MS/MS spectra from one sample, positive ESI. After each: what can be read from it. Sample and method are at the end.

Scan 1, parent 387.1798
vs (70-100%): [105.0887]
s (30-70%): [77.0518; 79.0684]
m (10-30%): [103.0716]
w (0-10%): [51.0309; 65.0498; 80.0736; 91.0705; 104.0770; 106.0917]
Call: No confident match or formula. tR 120 s.

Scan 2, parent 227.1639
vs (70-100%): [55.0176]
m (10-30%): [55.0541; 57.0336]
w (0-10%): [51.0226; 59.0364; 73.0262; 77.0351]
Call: C13H23O3+; most likely C13H22O3 as [M+H]+. No structure assigned. Estimated probability 0.92. tR 134 s.
Peak formulas, by exact mass: 57.0336 C3H5O+; 55.0541 C4H7+; 55.0176 C3H3O+; 51.0226 C4H3+
Structure candidates for C13H22O3 [M+H]+, most likely first: 8-ethenoxyoctyl prop-2-enoate, C=COCCCCCCCCOC(=O)C=C (12%); other (88%)

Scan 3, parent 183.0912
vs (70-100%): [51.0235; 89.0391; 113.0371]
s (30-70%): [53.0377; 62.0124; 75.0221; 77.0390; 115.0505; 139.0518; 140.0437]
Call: C12H11N2+; most likely C12H10N2 as [M+H]+. No structure assigned. Estimated probability 0.97. tR 102 s.
Peak formulas, by exact mass: 113.0371 C9H5+; 89.0391 C7H5+; 77.0390 C6H5+; 53.0377 C4H5+; 51.0235 C4H3+

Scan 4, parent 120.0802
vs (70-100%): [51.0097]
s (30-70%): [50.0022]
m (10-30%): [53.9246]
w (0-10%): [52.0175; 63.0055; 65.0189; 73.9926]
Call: The ion is C8H10N+. Estimated probability 0.99. tR 61 s.
Peak formulas, by exact mass: 52.0175 C3H2N+; 50.0022 C3N+

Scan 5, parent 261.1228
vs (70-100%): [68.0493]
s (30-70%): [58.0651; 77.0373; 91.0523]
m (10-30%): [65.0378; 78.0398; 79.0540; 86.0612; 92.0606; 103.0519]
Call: C14H17N2O3+; most likely C14H16N2O3 as [M+H]+. No structure assigned. Class: Carboxylic acids and derivatives. Estimated probability 0.96. tR 61 s.
Peak formulas, by exact mass: 91.0523 C7H7+; 86.0612 C4H8NO+; 79.0540 C6H7+; 77.0373 C6H5+; 68.0493 C4H6N+; 65.0378 C5H5+; 58.0651 C3H8N+
Structure candidates for C14H16N2O3 [M+H]+, most likely first: cyclo(Phe-4-Hyp), O=C1C(Cc2ccccc2)N=C(O)C2CC(O)CN12 (33%); cyclo(-L-Phe-D-6-Hyp), O=C1C(Cc2ccccc2)N=C(O)C2(O)CCCN12 (7%); CC12CCC(=O)N1C(Cc1ccccc1)C(=O)N2O (6%); O=C1NC(Cc2ccccc2)C(=O)N2CCC(O)C12 (5%); other (49%)

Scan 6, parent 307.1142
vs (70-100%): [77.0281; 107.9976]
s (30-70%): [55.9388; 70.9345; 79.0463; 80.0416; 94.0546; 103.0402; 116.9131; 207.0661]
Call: Unknown. tR 69 s.

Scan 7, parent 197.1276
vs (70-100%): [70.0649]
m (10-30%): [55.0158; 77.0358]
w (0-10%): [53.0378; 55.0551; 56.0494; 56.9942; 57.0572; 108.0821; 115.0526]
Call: The ion is C10H17N2O2+. Estimated probability 0.99. tR 59 s.
Peak formulas, by exact mass: 115.0526 C9H7+; 70.0649 C4H8N+; 56.0494 C3H6N+; 55.0551 C4H7+; 53.0378 C4H5+

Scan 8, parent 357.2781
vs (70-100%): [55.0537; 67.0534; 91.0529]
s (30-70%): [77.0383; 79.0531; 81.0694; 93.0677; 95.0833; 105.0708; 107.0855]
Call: Tentative composition C24H37O2+. Estimated probability 0.56. tR 131 s.
Peak formulas, by exact mass: 107.0855 C8H11+; 105.0708 C8H9+; 91.0529 C7H7+; 81.0694 C6H9+; 79.0531 C6H7+; 77.0383 C6H5+; 67.0534 C5H7+; 55.0537 C4H7+

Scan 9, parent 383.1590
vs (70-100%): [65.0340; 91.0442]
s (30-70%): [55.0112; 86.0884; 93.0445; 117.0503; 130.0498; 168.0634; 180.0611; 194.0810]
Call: Unknown. tR 85 s.

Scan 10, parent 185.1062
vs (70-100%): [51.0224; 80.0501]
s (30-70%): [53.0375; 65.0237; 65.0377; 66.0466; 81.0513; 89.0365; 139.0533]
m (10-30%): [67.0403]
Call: C12H13N2+; most likely C12H12N2 as [M+H]+. No structure assigned. Estimated probability 0.97. tR 109 s.
Peak formulas, by exact mass: 139.0533 C11H7+; 80.0501 C5H6N+; 65.0377 C5H5+; 53.0375 C4H5+; 51.0224 C4H3+

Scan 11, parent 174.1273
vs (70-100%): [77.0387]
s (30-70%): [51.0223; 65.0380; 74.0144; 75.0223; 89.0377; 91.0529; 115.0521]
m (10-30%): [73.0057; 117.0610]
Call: The ion is C12H16N+. Estimated probability 1.00. tR 128 s.
Peak formulas, by exact mass: 91.0529 C7H7+; 89.0377 C7H5+; 77.0387 C6H5+; 65.0380 C5H5+; 51.0223 C4H3+

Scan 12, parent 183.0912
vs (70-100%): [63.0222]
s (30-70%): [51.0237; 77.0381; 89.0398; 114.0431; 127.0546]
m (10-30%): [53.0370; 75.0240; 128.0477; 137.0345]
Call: C12H11N2+; most likely C12H10N2 as [M+H]+. No structure assigned. Estimated probability 0.95. tR 103 s.
Peak formulas, by exact mass: 128.0477 C9H6N+; 127.0546 C10H7+; 89.0398 C7H5+; 77.0381 C6H5+; 63.0222 C5H3+; 53.0370 C4H5+; 51.0237 C4H3+
Structure candidates for C12H10N2 [M+H]+, most likely first: 5,10-dihydrophenazine, c1ccc2c(c1)Nc1ccccc1N2 (7%); 9H-carbazol-3-amine, Nc1ccc2[nH]c3ccccc3c2c1 (5%); other (88%)

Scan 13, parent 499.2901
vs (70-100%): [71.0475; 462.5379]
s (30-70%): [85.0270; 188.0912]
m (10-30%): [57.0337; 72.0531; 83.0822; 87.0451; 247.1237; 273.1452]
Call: C24H44NaO9+; most likely C24H44O9 as [M+Na]+. No structure assigned. This ion alone may not settle the call. Estimated probability 0.90. tR 132 s.
Peak formulas, by exact mass: 87.0451 C4H7O2+; 71.0475 C4H7O+; 57.0337 C3H5O+

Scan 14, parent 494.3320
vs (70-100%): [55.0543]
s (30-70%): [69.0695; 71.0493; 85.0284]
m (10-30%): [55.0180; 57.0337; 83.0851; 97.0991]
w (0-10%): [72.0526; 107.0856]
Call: C24H48NO9+; most likely C24H44O9 as [M+NH4]+. No structure assigned. Estimated probability 0.97. tR 133 s.
Peak formulas, by exact mass: 107.0856 C8H11+; 85.0284 C4H5O2+; 83.0851 C6H11+; 71.0493 C4H7O+; 69.0695 C5H9+; 57.0337 C3H5O+; 55.0543 C4H7+; 55.0180 C3H3O+

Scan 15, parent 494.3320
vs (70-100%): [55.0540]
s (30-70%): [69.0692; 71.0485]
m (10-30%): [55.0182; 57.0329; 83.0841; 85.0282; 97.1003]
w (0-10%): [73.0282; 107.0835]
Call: C24H48NO9+; most likely C24H44O9 as [M+NH4]+. No structure assigned. Estimated probability 0.98. tR 132 s.
Peak formulas, by exact mass: 97.1003 C7H13+; 85.0282 C4H5O2+; 83.0841 C6H11+; 73.0282 C3H5O2+; 71.0485 C4H7O+; 69.0692 C5H9+; 57.0329 C3H5O+; 55.0540 C4H7+; 55.0182 C3H3O+

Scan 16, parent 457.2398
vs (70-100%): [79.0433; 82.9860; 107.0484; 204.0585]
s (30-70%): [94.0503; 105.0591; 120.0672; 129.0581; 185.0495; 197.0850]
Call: Unknown. tR 99 s.

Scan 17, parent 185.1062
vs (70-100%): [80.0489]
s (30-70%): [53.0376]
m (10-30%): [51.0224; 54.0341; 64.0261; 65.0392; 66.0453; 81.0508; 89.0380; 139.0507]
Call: C12H13N2+; most likely C12H12N2 as [M+H]+. No structure assigned. Estimated probability 0.96. tR 108 s.
Peak formulas, by exact mass: 89.0380 C7H5+; 80.0489 C5H6N+; 65.0392 C5H5+; 54.0341 C3H4N+; 53.0376 C4H5+; 51.0224 C4H3+

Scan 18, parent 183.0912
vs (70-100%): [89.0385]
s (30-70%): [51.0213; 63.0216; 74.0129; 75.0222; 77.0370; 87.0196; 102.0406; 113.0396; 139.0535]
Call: C12H11N2+; most likely C12H10N2 as [M+H]+. No structure assigned. Estimated probability 0.96. tR 104 s.
Peak formulas, by exact mass: 139.0535 C11H7+; 113.0396 C9H5+; 89.0385 C7H5+; 77.0370 C6H5+; 63.0216 C5H3+; 51.0213 C4H3+
Structure candidates for C12H10N2 [M+H]+, most likely first: 5,10-dihydrophenazine, c1ccc2c(c1)Nc1ccccc1N2 (7%); 9H-carbazol-3-amine, Nc1ccc2[nH]c3ccccc3c2c1 (5%); other (88%)

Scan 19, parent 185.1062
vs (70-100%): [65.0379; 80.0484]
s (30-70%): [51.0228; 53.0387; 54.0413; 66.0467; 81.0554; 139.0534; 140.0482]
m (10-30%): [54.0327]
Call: C12H13N2+; most likely C12H12N2 as [M+H]+. No structure assigned. Estimated probability 0.97. tR 108 s.
Peak formulas, by exact mass: 140.0482 C10H6N+; 139.0534 C11H7+; 80.0484 C5H6N+; 65.0379 C5H5+; 54.0327 C3H4N+; 53.0387 C4H5+; 51.0228 C4H3+

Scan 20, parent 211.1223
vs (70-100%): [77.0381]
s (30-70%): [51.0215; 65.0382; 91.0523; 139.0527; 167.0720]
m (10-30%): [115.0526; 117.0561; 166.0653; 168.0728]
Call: C14H15N2+; most likely C14H14N2 as [M+H]+. No structure assigned. Estimated probability 0.87. tR 108 s.
Peak formulas, by exact mass: 166.0653 C12H8N+; 139.0527 C11H7+; 115.0526 C9H7+; 91.0523 C7H7+; 77.0381 C6H5+; 65.0382 C5H5+; 51.0215 C4H3+
Structure candidates for C14H14N2 [M+H]+, most likely first: N,N-diphenylaziridin-1-amine, c1ccc(N(c2ccccc2)N2CC2)cc1 (7%); 2-ethenyl-1,1-diphenylhydrazine, C=CNN(c1ccccc1)c1ccccc1 (5%); other (88%)

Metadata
Sample origin: Antarctic bacteria
MS platform: Agilent QTOF
Medium: CGA
Data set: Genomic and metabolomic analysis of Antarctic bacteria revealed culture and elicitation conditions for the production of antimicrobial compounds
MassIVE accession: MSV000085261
